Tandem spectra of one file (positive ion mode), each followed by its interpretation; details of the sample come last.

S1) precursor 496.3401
Dominant [above 50% of base peak] at m/z 496.3401 [precursor] / 184.0739 [C5H15NO4P+].
Major [15-50%] at m/z 478.3290 [C24H49NO6P+] / 104.1086.
Minor [4-15%] at m/z 494.7722 / 313.2742 [C19H37O3+] / 125.0005 [C2H6O4P+].
Trace [below 4%] at m/z 258.1096 / 166.0624 / 86.0988.
-> [M+H]+ of LPC 16:0, C24H50NO7P (rule-based lipid annotation). Elutes at 1.6 min.

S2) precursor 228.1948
Dominant [above 50% of base peak] at m/z 228.1952 [precursor].
Major [15-50%] at m/z 211.1693 [C13H23O2+] / 193.1584 [C13H21O+] / 175.1476 [C13H19+] / 147.1156 / 112.0759 [C6H10NO+] / 109.1022 [C8H13+] / 95.0869 / 81.0710 [C6H9+] / 67.0568 / 55.0574.
Minor [4-15%] at m/z 182.1192 / 151.1491 [C11H19+] / 133.1016 [C10H13+].
-> Likely formula C13H25NO2 ([M+H]+, ion C13H26NO2+). Class: Fatty Acyls. (p = 0.93). Elutes at 0.5 min.
Candidates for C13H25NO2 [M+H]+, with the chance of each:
13-aminotridec-8-enoic acid, NCCCCC=CCCCCCCC(=O)O 39%
1-(heptan-2-ylamino)cyclopentane-1-carboxylic acid, CCCCCC(C)NC1(C(=O)O)CCCC1 3%
none of these 58%

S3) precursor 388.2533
Dominant [above 50% of base peak] at m/z 388.2552 [precursor] / 371.2283 [C16H35O9+].
Major [15-50%] at m/z 133.0860 [C6H13O3+ (piece *CCOCCOCCO)] / 89.0608.
Minor [4-15%] at m/z 353.2325 / 177.1116 [C8H17O4+ (piece *CCOCCOCCOCCO)].
Trace [below 4%] at m/z 327.2020 / 221.1380.
-> Best structure, with high confidence: Octaethylene glycol, OCCOCCOCCOCCOCCOCCOCCOCCO (C16H34O9, [M+NH4]+). Class: Organooxygen compounds. (p = 0.91). Elutes at 0.4 min.
Candidates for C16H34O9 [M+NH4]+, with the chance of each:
Octaethylene glycol, OCCOCCOCCOCCOCCOCCOCCOCCO 91%
none of these 9%

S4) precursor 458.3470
Dominant [above 50% of base peak] at m/z 458.3470 [precursor] / 441.3239 [C25H45O6+] / 315.1791 [C16H27O6+].
Minor [4-15%] at m/z 291.2321 / 209.1159 / 165.0911 [C10H13O2+] / 133.0869 / 121.0648 [C8H9O+].
Trace [below 4%] at m/z 335.2563 / 315.2082 / 247.2083 / 177.1116 / 121.0803 / 89.0583.
-> Likely formula C25H44O6 ([M+NH4]+, ion C25H48NO6+). Class: Benzene and substituted derivatives. (p = 0.99). Elutes at 1.6 min.
Candidates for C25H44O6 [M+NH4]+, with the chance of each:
CCCCCCC(C)(C)c1ccc(OCCOCCOCCOCCOCCO)cc1 50%
CCCCCCCCCc1ccc(OCCOCCOCCOCCOCCO)cc1 6%
CCC(C)CCC(CC)c1ccc(OCCOCCOCCOCCOCCO)cc1 4%
CCCCCC(C)(CC)c1ccc(OCCOCCOCCOCCOCCO)cc1 4%
none of these 36%

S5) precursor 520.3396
Dominant [above 50% of base peak] at m/z 520.3402 [precursor].
Major [15-50%] at m/z 184.0734 [C5H15NO4P+].
Minor [4-15%] at m/z 502.3297 [C26H49NO6P+] / 104.1083.
Trace [below 4%] at m/z 518.6963 / 337.2740 / 125.0006 [C2H6O4P+] / 86.0980.
-> LPC 18:2, C26H50NO7P, [M+H]+; lysophosphatidylcholine by its class-specific fragments. Elutes at 1.4 min.

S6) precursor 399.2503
Dominant [above 50% of base peak] at m/z 399.2515 [precursor] / 299.1624 [C12H28O6P+ (piece *OP(=O)(OCCOCCCC)OCCOCCCC)].
Major [15-50%] at m/z 199.0730 [C6H16O5P+].
Minor [4-15%] at m/z 101.0968 [C6H13O+ (piece *CCOCCCC)] / 57.0732.
Trace [below 4%] at m/z 143.0110 [C2H8O5P+] / 98.9855 / 83.0871 / 55.0583.
-> [M+H]+ of Tri(butoxyethyl)phosphate (C18H39O7P); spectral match. C(C)CCOCCOP(=O)(OCCOCCCC)OCCOCCCC. Class: Organic phosphoric acids and derivatives. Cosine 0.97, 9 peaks. Elutes at 1.2 min.

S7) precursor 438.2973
Dominant [above 50% of base peak] at m/z 438.2988 [precursor].
Major [15-50%] at m/z 420.2881 [C21H43NO5P+] / 284.2949 [C18H38NO+] / 266.2835 [C18H36N+].
Minor [4-15%] at m/z 364.2630 [C18H39NO4P+].
Trace [below 4%] at m/z 395.2553 / 155.0096 [C3H8O5P+].
-> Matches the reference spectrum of LPE O-16:1: C21H44NO6P, ion [M+H]+. Belongs to ether lysophosphatidylethanolamine. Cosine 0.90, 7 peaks. Elutes at 1.9 min.

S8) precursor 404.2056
Dominant [above 50% of base peak] at m/z 387.1802 [C22H27O6+].
Major [15-50%] at m/z 404.2059 [precursor] / 376.2607 / 267.1228 [C14H19O5+] / 121.0648 [C8H9O+] / 105.0704 [C8H9+].
Minor [4-15%] at m/z 302.1846 / 293.1831 / 292.2017 / 275.1739 / 209.1281 / 147.0655 [C6H11O4+] / 129.0542 [C6H9O3+].
Trace [below 4%] at m/z 93.0707.
-> Likely formula C22H26O6 ([M+NH4]+, ion C22H30NO6+). (p = 0.97). Elutes at 0.6 min.
Candidates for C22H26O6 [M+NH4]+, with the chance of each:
Cc1ccc(C2OC3COC(c4ccc(C)cc4)OC3C(C(O)CO)O2)cc1 47%
Cc1cccc(C2OC3COC(c4cccc(C)c4)OC3C(C(O)CO)O2)c1 6%
Cc1ccccc1C1OC2COC(c3ccccc3C)OC2C(C(O)CO)O1 5%
Cc1ccc(C2OCC(C3OC(c4ccc(C)cc4)OC3C(O)CO)O2)cc1 4%
none of these 38%

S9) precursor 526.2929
Dominant [above 50% of base peak] at m/z 526.2909 [precursor] / 385.2710.
Minor [4-15%] at m/z 508.3076 / 508.2782 / 483.2394 [C24H38NO7P+•] / 467.2736 / 227.2021.
Trace [below 4%] at m/z 340.2848 / 337.2704 / 147.1180 [C11H15+] / 145.1016.
-> Fragments are those of a lysophosphatidylethanolamine. Mass fits LPE 22:6, C27H44NO7P, as [M+H]+. Elutes at 1.3 min.

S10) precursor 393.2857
Dominant [above 50% of base peak] at m/z 376.2596 [C21H34N3O3+].
Major [15-50%] at m/z 377.0811.
Minor [4-15%] at m/z 393.2859 [precursor] / 377.3766 / 377.2551 [C20H33N4O3+] / 375.0738 / 302.1862 / 293.1859 [C16H25N2O3+] / 292.2018 [C16H26N3O2+] / 275.1751 [C16H23N2O2+] / 209.1281 [C11H17N2O2+].
-> Composition C21H37N4O3+; not identified further. Class: Benzene and substituted derivatives. (p = 0.97). Elutes at 0.6 min.

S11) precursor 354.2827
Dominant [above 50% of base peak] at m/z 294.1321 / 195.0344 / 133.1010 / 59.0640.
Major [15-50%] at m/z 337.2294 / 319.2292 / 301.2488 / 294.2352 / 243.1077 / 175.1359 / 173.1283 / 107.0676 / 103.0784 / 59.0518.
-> Unknown. Elutes at 0.8 min.

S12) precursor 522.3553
Dominant [above 50% of base peak] at m/z 522.3566 [precursor].
Major [15-50%] at m/z 184.0734 [C5H15NO4P+].
Minor [4-15%] at m/z 504.3456 [C26H51NO6P+] / 104.1079 [C5H14NO+].
Trace [below 4%] at m/z 520.7012 / 339.2896 [C21H39O3+] / 124.9993 [C2H6O4P+] / 86.0972 [C5H12N+].
-> Level 3: LPC 18:1 | C26H52NO7P | [M+H]+. Elutes at 1.8 min.

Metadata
Source given for the study: Homo sapiens/Rattus norvegicus
Study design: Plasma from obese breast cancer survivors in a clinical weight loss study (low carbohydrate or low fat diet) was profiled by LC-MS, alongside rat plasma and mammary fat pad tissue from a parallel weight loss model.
Method: QTOF positive mode
Title: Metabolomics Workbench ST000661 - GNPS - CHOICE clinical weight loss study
